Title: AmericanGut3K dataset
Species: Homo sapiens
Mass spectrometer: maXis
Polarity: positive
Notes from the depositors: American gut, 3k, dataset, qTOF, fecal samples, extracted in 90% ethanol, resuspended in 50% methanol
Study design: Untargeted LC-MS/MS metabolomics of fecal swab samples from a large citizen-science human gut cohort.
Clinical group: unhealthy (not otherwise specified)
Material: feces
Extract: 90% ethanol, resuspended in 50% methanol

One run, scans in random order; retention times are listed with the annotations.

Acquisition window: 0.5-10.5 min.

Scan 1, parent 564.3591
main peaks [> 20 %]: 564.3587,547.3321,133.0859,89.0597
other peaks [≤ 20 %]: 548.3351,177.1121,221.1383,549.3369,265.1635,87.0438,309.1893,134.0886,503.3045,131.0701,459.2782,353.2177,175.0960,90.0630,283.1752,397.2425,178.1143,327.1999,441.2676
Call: Level 3: C24H50O13 | [M+NH4]+ | dodecaethylene glycol or isomer | OCCOCCOCCOCCOCCOCCOCCOCCOCCOCCOCCOCCO. Retention time: 131 s.
Annotated peaks: 87.0438: C4H7O2+; 89.0597: C4H9O2+; 131.0701: C6H11O3+; 175.0960: C8H15O4+; 221.1383: C10H21O5+; 265.1635: C12H25O6+; 309.1893: C14H29O7+; 503.3045: C22H47O12+ (C2H7NO lost); 547.3321: C24H51O13+ (NH3 lost); 564.3587: C24H54NO13+ (precursor)

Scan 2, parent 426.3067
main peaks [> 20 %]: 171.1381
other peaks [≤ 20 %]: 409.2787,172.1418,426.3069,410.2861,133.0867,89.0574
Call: Ion C20H44NO8+, likely [M+NH4]+ of C20H40O8; structure open. Likely class: Fatty Acyls. Retention time: 253 s.
Possible structures for C20H40O8 [M+NH4]+ (probability): 0.32 CCCCCCCC(=O)OCCOCCOCCOCCOCCOCCO; 0.26 CCCCC(CC)C(=O)OCCOCCOCCOCCOCCOCCO; 0.42 something else
Annotated peaks: 171.1381: C10H19O2+; 409.2787: C20H41O8+ (NH3 lost); 426.3069: C20H44NO8+ (precursor)

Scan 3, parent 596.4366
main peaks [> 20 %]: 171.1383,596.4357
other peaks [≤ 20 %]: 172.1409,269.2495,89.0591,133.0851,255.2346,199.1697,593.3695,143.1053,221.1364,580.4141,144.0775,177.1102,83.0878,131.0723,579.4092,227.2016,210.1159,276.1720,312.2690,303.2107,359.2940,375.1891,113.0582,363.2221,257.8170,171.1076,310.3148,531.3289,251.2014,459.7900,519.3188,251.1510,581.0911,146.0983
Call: Ion C30H62NO10+, likely [M+NH4]+ of C30H58O10; structure open. Retention time: 391 s.
Possible structures for C30H58O10 [M+NH4]+ (probability): 0.52 CCCCCCCC(=O)OCCOCCOCCOCCOCCOCCOCCOC(=O)CCCCCCC; 0.22 CCCCCCCCCC(=O)OCCOCCOCCOCCOCCOCCOCCOC(=O)CCCCC; 0.04 CCCCCCCC(=O)OCCOCCOCCOCCOCCOCCOCCOC(=O)C(CC)CCCC; 0.22 something else
Annotated peaks: 89.0591: C4H9O2+; 171.1383: C10H19O2+; 199.1697: C12H23O2+; 596.4357: C30H62NO10+ (precursor)

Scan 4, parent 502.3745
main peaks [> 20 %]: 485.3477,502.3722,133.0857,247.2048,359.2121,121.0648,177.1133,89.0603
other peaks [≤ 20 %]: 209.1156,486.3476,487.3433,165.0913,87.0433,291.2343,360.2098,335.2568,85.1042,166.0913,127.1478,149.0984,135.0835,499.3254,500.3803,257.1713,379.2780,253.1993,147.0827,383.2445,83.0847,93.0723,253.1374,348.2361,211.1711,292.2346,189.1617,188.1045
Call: The ion is C27H52NO7+. Retention time: 344 s.
Annotated peaks: 83.0847: C6H11+; 87.0433: C4H7O2+; 121.0648: C8H9O+; 127.1478: C9H19+; 165.0913: C10H13O2+; 209.1156: C12H17O3+; 247.2048: C17H27O+; 348.2361: C17H34NO6+ (C10H18O lost); 485.3477: C27H49O7+ (NH3 lost); 502.3722: C27H52NO7+ (precursor)

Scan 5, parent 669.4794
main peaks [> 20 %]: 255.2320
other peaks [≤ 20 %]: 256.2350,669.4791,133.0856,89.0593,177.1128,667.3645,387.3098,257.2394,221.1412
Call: The ion is C34H69O12+. This ion alone may not settle the call. Retention time: 371 s.
Annotated peaks: 89.0593: C4H9O2+; 255.2320: C16H31O2+; 669.4791: C34H69O12+ (precursor)

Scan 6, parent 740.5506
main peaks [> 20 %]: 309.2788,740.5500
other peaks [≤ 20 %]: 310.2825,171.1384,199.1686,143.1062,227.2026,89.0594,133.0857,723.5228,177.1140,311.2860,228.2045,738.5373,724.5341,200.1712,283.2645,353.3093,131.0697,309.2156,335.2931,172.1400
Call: Ion C38H78NO12+, likely [M+NH4]+ of C38H74O12; structure open. Likely class: Fatty Acyls. Retention time: 415 s.
Possible structures for C38H74O12 [M+NH4]+ (probability): 0.22 CCCCCCCCC=CCCCCCCCC(=O)OCCOCCOCCOCCOCCOCCOCCOCCOCCOCCO (in silico); 0.78 something else
Annotated peaks: 89.0594: C4H9O2+; 143.1062: C8H15O2+; 171.1384: C10H19O2+; 199.1686: C12H23O2+; 309.2788: C20H37O2+; 723.5228: C38H75O12+ (NH3 lost); 740.5500: C38H78NO12+ (precursor)

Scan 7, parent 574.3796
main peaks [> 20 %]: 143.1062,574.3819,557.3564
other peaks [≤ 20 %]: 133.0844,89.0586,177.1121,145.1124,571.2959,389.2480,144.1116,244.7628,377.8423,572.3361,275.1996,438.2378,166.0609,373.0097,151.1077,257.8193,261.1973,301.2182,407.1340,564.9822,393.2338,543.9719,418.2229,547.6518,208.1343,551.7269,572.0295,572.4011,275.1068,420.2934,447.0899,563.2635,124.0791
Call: The ion is C26H56NO12+. Retention time: 217 s.
Annotated peaks: 89.0586: C4H9O2+; 143.1062: C8H15O2+; 275.1996: C18H27O2+; 574.3819: C26H56NO12+ (precursor)

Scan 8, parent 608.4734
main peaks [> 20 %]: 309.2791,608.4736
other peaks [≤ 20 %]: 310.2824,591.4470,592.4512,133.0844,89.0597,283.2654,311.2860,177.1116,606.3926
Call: Ion C32H66NO9+, likely [M+NH4]+ of C32H62O9; structure open. Likely class: Fatty Acyls. Retention time: 417 s.
Possible structures for C32H62O9 [M+NH4]+ (probability): 0.17 CCCCCCCCC=CCCCCCCCC(=O)OCCOCCOCCOCCOCCOCCOCCO (in silico); 0.83 something else
Annotated peaks: 309.2791: C20H37O2+; 591.4470: C32H63O9+ (NH3 lost); 608.4736: C32H66NO9+ (precursor)

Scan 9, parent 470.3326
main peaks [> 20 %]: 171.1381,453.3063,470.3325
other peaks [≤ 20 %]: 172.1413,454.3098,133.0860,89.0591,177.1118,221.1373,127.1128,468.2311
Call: Ion C22H48NO9+, likely [M+NH4]+ of C22H44O9; structure open. Likely class: Fatty Acyls. Retention time: 252 s.
Possible structures for C22H44O9 [M+NH4]+ (probability): 0.49 CCCCCCCC(=O)OCCOCCOCCOCCOCCOCCOCCO; 0.25 CCCCC(CC)C(=O)OCCOCCOCCOCCOCCOCCOCCO; 0.26 something else
Annotated peaks: 171.1381: C10H19O2+; 453.3063: C22H45O9+ (NH3 lost); 470.3325: C22H48NO9+ (precursor)

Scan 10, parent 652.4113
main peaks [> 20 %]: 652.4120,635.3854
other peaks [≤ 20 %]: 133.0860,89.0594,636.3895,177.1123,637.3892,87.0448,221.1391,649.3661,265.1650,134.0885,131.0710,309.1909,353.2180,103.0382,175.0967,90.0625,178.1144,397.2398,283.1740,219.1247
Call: Tentative: HO-PEG14-OH (C28H58O15, [M+NH4]+), C(O)COCCOCCOCCOCCOCCOCCOCCOCCOCCOCCOCCOCCOCCO, or a close isomer. Retention time: 141 s.
Annotated peaks: 87.0448: C4H7O2+; 89.0594: C4H9O2+; 175.0967: C8H15O4+; 221.1391: C10H21O5+; 353.2180: C16H33O8+; 635.3854: C28H59O15+ (NH3 lost); 652.4120: C28H62NO15+ (precursor)

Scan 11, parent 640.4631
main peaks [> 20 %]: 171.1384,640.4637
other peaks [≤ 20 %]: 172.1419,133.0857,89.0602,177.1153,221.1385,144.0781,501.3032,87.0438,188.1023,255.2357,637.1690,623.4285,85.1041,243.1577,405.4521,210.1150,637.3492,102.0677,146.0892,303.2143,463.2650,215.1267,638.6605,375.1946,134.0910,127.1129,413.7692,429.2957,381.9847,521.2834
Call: Ion C32H66NO11+, likely [M+NH4]+ of C32H62O11; structure open. Likely class: Fatty Acyls. Retention time: 387 s.
Possible structures for C32H62O11 [M+NH4]+ (probability): 0.49 CCCCCCCC(=O)OCCOCCOCCOCCOCCOCCOCCOCCOC(=O)CCCCCCC; 0.05 CCCCCCCC(=O)OCCOCCOCCOCCOCCOCCOCCOCCOC(=O)C(CC)CCCC; 0.46 something else
Annotated peaks: 89.0602: C4H9O2+; 171.1384: C10H19O2+; 640.4637: C32H66NO11+ (precursor)

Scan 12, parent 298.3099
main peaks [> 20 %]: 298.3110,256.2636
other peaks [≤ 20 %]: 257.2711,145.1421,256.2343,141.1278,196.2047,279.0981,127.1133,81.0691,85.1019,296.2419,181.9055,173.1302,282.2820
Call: Ion C19H40NO+, likely [M+H]+ of C19H39NO; structure open. Retention time: 433 s.
Possible structures for C19H39NO [M+H]+ (probability): 0.08 Hexadecanoic acid propylamide, CCCCCCCCCCCCCCCC(=O)NCCC; 0.06 Palmitoylisopropylamide, CCCCCCCCCCCCCCCC(=O)NC(C)C; 0.86 something else
Annotated peaks: 81.0691: C6H9+; 85.1019: C6H13+; 141.1278: C9H17O+ (C10H23N lost); 196.2047: C13H26N+ (C6H14O lost); 256.2636: C16H34NO+ (C3H6 lost); 298.3110: C19H40NO+ (precursor)
